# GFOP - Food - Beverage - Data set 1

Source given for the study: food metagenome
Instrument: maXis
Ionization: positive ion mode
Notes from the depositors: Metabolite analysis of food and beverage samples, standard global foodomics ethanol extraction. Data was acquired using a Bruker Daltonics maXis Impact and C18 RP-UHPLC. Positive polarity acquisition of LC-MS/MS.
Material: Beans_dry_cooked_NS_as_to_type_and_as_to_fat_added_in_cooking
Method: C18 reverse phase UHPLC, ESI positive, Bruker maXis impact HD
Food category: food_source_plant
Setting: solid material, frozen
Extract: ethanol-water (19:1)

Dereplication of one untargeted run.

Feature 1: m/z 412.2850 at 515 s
123.0422  4
131.0505  12
135.0440  100 = C8H7O2+
136.0488  8
145.0639  4
149.0603  6 = C9H9O2+
149.1359  6
161.0592  11 = C10H9O2+
175.0715  5
339.1960  14 = C22H27O3+
340.2039  5
412.2852  21 = precursor
Best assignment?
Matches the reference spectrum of Brachystamide b. Formula C26H37NO3, ion [M+H]+, structure CC(C)CNC(=O)C=CC=CCCCCCCCCC=Cc1ccc2c(c1)OCO2. Chain isomers are possible.

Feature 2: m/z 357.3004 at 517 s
81.0704  27 = C6H9+
83.0860  39 = C6H11+
93.0706  27 = C7H9+
95.0858  59 = C7H11+
97.0649  15 = C6H9O+
97.1013  28 = C7H13+
107.0855  32 = C8H11+
109.1011  50 = C8H13+
111.0812  14 = C7H11O+
111.1175  14 = C8H15+
121.1009  74 = C9H13+
123.1168  20 = C9H15+
135.1159  83
139.1104  14
149.1337  57
163.1456  22
165.1664  19
191.1800  15 = C14H23+
247.2430  68 = C18H31+
265.2527  100 = C18H33O+
339.2903  43 = C21H39O3+
340.2906  13
Best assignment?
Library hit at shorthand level: MG 18:1 | C21H40O4 | [M+H]+. Belongs to monoacylglycerol.

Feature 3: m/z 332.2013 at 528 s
182.0961  6 = C13H12N+
194.0969  5 = C14H12N+
196.0762  6 = C13H10NO+
197.0831  5
208.1096  4
210.0919  38 = C14H12NO+
211.0943  6
221.0846  6
222.0908  3 = C15H12NO+
222.1283  4 = C16H16N+
234.0918  8 = C16H12NO+
235.0992  8
236.1066  5 = C16H14NO+
248.1069  100 = C17H14NO+
249.1101  18
250.1224  28 = C17H16NO+
251.1267  6
261.1146  4
262.1215  4
263.1305  4
264.1382  6 = C18H18NO+
276.1383  10 = C19H18NO+
Best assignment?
Formula C23H25NO, ion [M+H]+. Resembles Mahanimbine (CC(C)=CCCC1(C)C=Cc2c(c(C)cc3c2[nH]c2ccccc23)O1) but not peak for peak; possibly an isomer.

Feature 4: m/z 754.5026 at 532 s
93.0696  2
131.0851  2
133.1002  3
145.0994  3
147.1168  2
161.1331  3
173.1323  2
184.0732  12 = C5H15NO4P+
259.2075  5
263.2356  2
304.2672  2
306.2853  4
315.2323  8 = C21H31O2+
317.2465  2
333.2428  3
335.2612  2
337.2709  2
595.4732  100 = C39H63O4+
596.4748  49
597.4828  9
736.4949  2
752.5327  4
Annotation?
Ion formula C41H73NO9P+; adduct and structure open. Confidence 0.92.

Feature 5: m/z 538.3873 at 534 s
85.1018  2
95.0862  1
98.9844  2
109.1025  2
137.1356  1
142.0264  1
155.0084  5
173.0205  5 = C3H10O6P+
216.0640  3
323.3333  1
341.3443  1
366.3737  19 = C24H48NO+
367.3776  3
397.3672  100 = C25H49O3+
398.2675  1
398.3720  36
399.3716  4
477.3347  2
536.3668  1
538.3882  2 = precursor
Annotation?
Level 3: LPE 22:0 | C27H56NO7P | [M+H]+.

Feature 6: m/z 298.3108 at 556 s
83.0870  2
102.0915  5 = C5H12NO+
116.1072  4 = C6H14NO+
130.1245  3
238.2565  2
256.2631  35 = C16H34NO+
257.2664  8
258.2782  2
298.3106  100 = precursor
What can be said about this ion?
C19H40NO+; most likely C19H39NO as [M+H]+. No structure assigned. Likely class: Fatty Acyls. Confidence 0.97.
Possible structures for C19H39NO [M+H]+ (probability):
Palmitoylisopropylamide, CCCCCCCCCCCCCCCC(=O)NC(C)C (30%)
Hexadecanoic acid propylamide, CCCCCCCCCCCCCCCC(=O)NCCC (3%)
other (67%)

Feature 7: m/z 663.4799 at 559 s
184.0743  3
313.1997  2 = C15H30NaO5+
313.2711  2
337.2710  1 = C19H38NaO3+
351.2137  13 = C18H32NaO5+
352.2156  2
407.2416  6 = C21H36NaO6+
622.0283  2
661.4660  3
663.4802  100 = precursor
Which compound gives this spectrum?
C37H68NaO8+; most likely C37H68O8 as [M+Na]+. No structure assigned. Confidence 0.90.

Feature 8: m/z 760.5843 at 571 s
109.1015  1
135.1191  1
184.0730  100 = C5H15NO4P+
185.0770  7
186.0768  1
265.2521  2
308.2946  2
317.2466  3
358.3144  1
423.3091  2
496.3412  2
597.4180  1
599.5035  34 = C39H67O4+
600.5060  13
601.5049  4
615.4966  1
757.4760  1
758.5692  1
760.5870  7 = precursor
Best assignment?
Lipid: PC 34:1 (C42H82NO8P, [M+H]+).

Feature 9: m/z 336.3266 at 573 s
69.0719  1
81.0336  3 = C5H5O+
81.0709  2 = C6H9+
83.0853  1 = C6H11+
95.0495  2 = C6H7O+
95.0866  4 = C7H11+
97.1021  2 = C7H13+
98.0610  3 = C5H8NO+
109.0645  2 = C7H9O+
109.1014  2 = C8H13+
112.0761  2 = C6H10NO+
126.0922  3 = C7H12NO+
140.1073  2 = C8H14NO+
154.1217  4
168.1383  2 = C10H18NO+
182.1547  1 = C11H20NO+
196.1707  1 = C12H22NO+
212.2363  1
263.2378  2 = C18H31O+
280.2641  12 = C18H34NO+
281.2666  2
336.3264  100 = precursor
What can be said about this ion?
Ion formula C22H42NO+; adduct and structure open. Confidence 0.98.

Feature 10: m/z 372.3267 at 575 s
103.0538  14 = C8H7+
104.0602  2
105.0380  3
107.0512  1
115.0549  4 = C9H7+
117.0677  2
119.0478  1
120.0842  2
130.0651  54 = C9H8N+
131.0680  5
132.0739  2
144.0815  2
148.0762  65 = C9H10NO+
149.0789  5
264.2703  1
372.3268  100 = precursor
Which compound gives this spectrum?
C25H42NO+; most likely C25H41NO as [M+H]+. No structure assigned. Confidence 0.82.
Possible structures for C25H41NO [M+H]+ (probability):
N-hexadecyl-3-phenylprop-2-enamide, CCCCCCCCCCCCCCCCNC(=O)C=Cc1ccccc1 (21%)
CCCCCCCCCCCCCCCC[N+]([O-])=CC=Cc1ccccc1 (in silico) (15%)
other (64%)

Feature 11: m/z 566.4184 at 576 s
111.1178  2
142.0278  2
155.0102  4
173.0217  4 = C3H10O6P+
198.0538  2
216.0630  3
280.2652  3
298.2732  5 = C18H36NO2+
310.3093  5
327.3310  2
394.4036  15 = C26H52NO+
395.4069  5
425.3986  100 = C27H53O3+
426.4046  28
427.4023  4
505.3700  3
506.3674  2
What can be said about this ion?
Lipid: LPE 24:0 (C29H60NO7P, [M+H]+).

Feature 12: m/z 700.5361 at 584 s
233.2286  4
236.2379  5 = C16H30N+
245.2285  4
248.2378  41 = C17H30N+
249.2426  7
250.2533  11 = C17H32N+
251.2577  3
258.2417  5
262.2528  100 = C18H32N+
263.2570  20
266.2470  6 = C17H32NO+
280.2650  13 = C18H34NO+
360.3288  3
490.4626  8 = C32H60NO2+
491.4673  4
502.4622  31 = C33H60NO2+
503.4642  12
504.4723  9
520.4728  25 = C33H62NO3+
521.4740  8
682.5272  9 = C39H72NO8+
683.5283  5
Annotation?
[M+H]+ of HexCer 33:2;O3, C39H73NO9. Confidence 0.95.

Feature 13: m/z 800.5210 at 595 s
86.0975  4 = C5H12N+
124.9991  1
146.9819  37 = C2H5NaO4P+
164.9928  3
184.0734  100
185.0758  6
463.2244  3
500.3158  2
522.2997  1
595.4724  16
596.4771  6
597.4807  2
617.4551  45
618.4585  20
619.4596  4
741.4469  36 = C41H67NaO8P+
742.4504  16
743.4499  4
782.5679  6
783.5711  3
798.5663  12
800.5207  52 = precursor
What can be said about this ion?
Ion formula C44H76NNaO8P+; adduct and structure open. Likely class: Glycerophospholipids. Confidence 0.98.

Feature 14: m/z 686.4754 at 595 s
95.0853  5 = C7H11+
121.1024  5
135.1182  5
211.2106  6
262.2506  11
285.2468  5
313.2764  5
545.3818  7
545.4553  100 = C35H61O4+
546.4632  48 = C31H65NO4P+
547.4606  8
683.4420  14
684.4592  17
686.4700  11 = precursor
What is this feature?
PE 32:3, C37H68NO8P, [M+H]+; phosphatidylethanolamine by its class-specific fragments.

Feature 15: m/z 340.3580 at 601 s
88.0764  11 = C4H10NO+
89.0795  1
270.3170  1 = C18H40N+
338.3426  3
340.3576  100 = precursor
Best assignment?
C22H46NO+; most likely C22H45NO as [M+H]+. No structure assigned. Confidence 0.98.
Possible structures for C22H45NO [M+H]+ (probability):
N-octadecylbutanamide, CCCCCCCCCCCCCCCCCCNC(=O)CCC (11%)
4-octadecylmorpholine, CCCCCCCCCCCCCCCCCCN1CCOCC1 (6%)
2-methyl-N-octadecylpropanamide, CCCCCCCCCCCCCCCCCCNC(=O)C(C)C (3%)
other (80%)

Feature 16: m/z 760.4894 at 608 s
120.9662  33
145.9968  6
164.0085  100 = C2H8NNaO4P+
182.0189  5 = C2H10NNaO5P+
184.0734  78
185.0757  6
263.2393  4
437.2047  7
439.2223  5 = C21H37NaO6P+
597.4888  55 = C39H65O4+
598.4921  24
599.4929  4
601.5182  5
602.5236  3
619.4702  91 = C39H64NaO4+
620.4736  38
621.4787  10
637.4786  5
717.4468  55 = C39H67NaO8P+
718.4507  23
719.4488  6
760.4890  91 = precursor
Identity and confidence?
Ion formula C41H72NNaO8P+; adduct and structure open. Likely class: Glycerophospholipids. Confidence 0.98.

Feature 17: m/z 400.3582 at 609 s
85.1020  1
103.0548  7 = C8H7+
104.0572  1
105.0344  2 = C7H5O+
107.0491  1
115.0539  2 = C9H7+
116.0570  1
117.0703  2
119.0475  1
120.0806  1
121.0672  1
130.0653  36 = C9H8N+
131.0680  3
137.0556  1
144.0803  1
148.0756  51 = C9H10NO+
149.0792  4
382.3451  1
400.3578  100 = precursor
Best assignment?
Formula C27H45NO ([M+H]+), rings plus double bonds: 6. No structure assigned.

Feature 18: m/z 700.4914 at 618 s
109.1004  4
121.1015  5 = C9H13+
123.1180  3
135.1177  4
149.1311  2
225.2226  3
252.2684  3
264.2682  19 = C18H34N+
265.2679  4
282.2803  6 = C18H36NO+
304.2631  2
306.2783  2
335.2607  3
337.2741  6 = C21H37O3+
518.4969  5
520.5114  14 = C34H66NO2+
521.5138  7
538.5201  4
539.5201  2
559.4717  100 = C36H63O4+
560.4751  39
561.4763  7
Best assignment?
Lipid: PE 33:3 (C38H70NO8P, [M+H]+).

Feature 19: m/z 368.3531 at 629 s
70.0661  4
268.2978  4
282.3152  100 = C19H40N+
283.3207  17
308.3303  5 = C21H42N+
312.3241  3
326.3422  22 = C21H44NO+
327.3483  4
368.3513  6 = precursor
Which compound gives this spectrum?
Ion formula C23H46NO2+; adduct and structure open. Confidence 0.99.

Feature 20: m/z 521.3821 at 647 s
85.1020  1 = C6H13+
99.0817  5
109.1007  3 = C8H13+
127.1113  9 = C8H15O+
155.1449  2
183.1730  8
184.1788  2
299.2214  30 = C17H31O4+
300.2259  4
321.2029  7 = C17H30NaO4+
322.2076  2
327.2527  3 = C19H35O4+
355.2851  30 = C21H39O4+
356.2893  10
357.2922  2
377.2675  8 = C21H38NaO4+
378.2708  3
383.3168  24 = C23H43O4+
384.3207  7
405.2979  9 = C23H42NaO4+
406.3069  2
521.3815  100 = precursor
Best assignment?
C29H54NaO6+; most likely C29H54O6 as [M+Na]+. No structure assigned. Likely class: Glycerolipids. Confidence 0.99.

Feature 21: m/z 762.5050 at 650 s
120.9660  37
145.9989  5 = C2H6NNaO3P+
164.0086  100 = C2H8NNaO4P+
182.0213  4
184.0735  24
263.2372  8 = C18H31O+
439.2210  15
457.2286  5
573.4897  3
574.4936  4
599.5042  56
600.5068  22
601.5045  6
621.4865  87
622.4893  41
623.4886  8
639.4906  4 = C39H69NaO3P+
719.4633  54 = C39H69NaO8P+
720.4631  24
721.4689  6
760.5961  4
762.5051  96 = precursor
Identity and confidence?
Ion formula C41H74NNaO8P+; adduct and structure open. Likely class: Glycerophospholipids. Confidence 0.95.

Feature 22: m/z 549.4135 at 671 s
95.0854  1
109.1019  2 = C8H13+
123.1208  1
127.1118  13 = C8H15O+
128.1151  1
155.1401  1
183.1729  4
327.1977  1
327.2531  16 = C19H35O4+
328.2580  3
349.2359  8 = C19H34NaO4+
350.2403  2
355.2833  6
356.2850  2
377.2661  2 = C21H38NaO4+
383.3150  34
384.3182  9
385.3255  2
405.2969  13 = C23H42NaO4+
406.3000  3
411.3490  1
549.4125  100 = precursor
Annotation?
C31H58NaO6+; most likely C31H58O6 as [M+Na]+. No structure assigned. Confidence 1.00.

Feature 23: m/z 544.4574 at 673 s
95.0870  13
99.0804  22 = C6H11O+
109.1030  18
127.1109  44
137.1320  13 = C10H17+
155.1436  27 = C10H19O+
183.1752  32 = C12H23O+
257.2094  7
268.2638  6 = C17H34NO+
299.2211  12 = C17H31O4+
327.2531  100 = C19H35O4+
328.2609  17
349.2442  7
355.2849  79 = C21H39O4+
356.2890  15
377.2669  13
383.3151  85 = C23H43O4+
384.3195  14
405.2969  14
411.3469  71 = C25H47O4+
412.3549  19
433.3285  11
What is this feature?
C31H62NO6+; most likely C31H58O6 as [M+NH4]+. No structure assigned. Likely class: Glycerolipids. Confidence 0.99.

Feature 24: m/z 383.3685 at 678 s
95.0860  14 = C7H11+
97.1024  9
105.0687  12
107.0858  13 = C8H11+
109.1009  18 = C8H13+
111.1172  10 = C8H15+
119.0869  23
121.1011  14 = C9H13+
123.1189  14
133.1012  22 = C10H13+
135.1172  33 = C10H15+
137.1350  9
147.1163  100 = C11H15+
149.1328  19 = C11H17+
159.1179  14 = C12H15+
161.1329  65 = C12H17+
163.1492  15 = C12H19+
175.1481  15 = C13H19+
201.1642  17 = C15H21+
215.1795  12 = C16H23+
229.1954  13 = C17H25+
383.3675  38 = precursor
Best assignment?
Ion formula C28H47+; adduct and structure open. Likely class: Steroids and steroid derivatives. Confidence 1.00.
Possible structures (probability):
Campesterol, CC(C)C(C)CCC(C)C1CCC2C3CC=C4CC(O)CCC4(C)C3CCC12C as [M+H-H2O]+ (30%)
6alpha-hydroxycampestanol, CC(C)C(C)CCC(C)C1CCC2C3CC(O)C4CC(O)CCC4(C)C3CCC12C as [M+H-2H2O]+ (4%)
other (66%)

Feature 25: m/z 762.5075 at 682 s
120.9659  30
138.9797  6 = C2H4O5P+
164.0078  100 = C2H8NNaO4P+
182.0190  8 = C2H10NNaO5P+
184.0700  7
263.2380  7 = C18H31O+
439.2277  10
457.2293  5
599.5045  48 = C39H67O4+
600.5068  23
601.5106  6
621.4838  93 = C39H66NaO4+
622.4865  31
623.4971  10
719.4638  43 = C39H69NaO8P+
720.4640  25
721.4823  7 = C41H70O8P+
759.4672  6
759.5680  7
760.4911  5
760.5774  7
762.5043  79 = precursor
Identity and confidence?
Ion formula C41H74NNaO8P+; adduct and structure open. Likely class: Glycerophospholipids. Confidence 0.95.
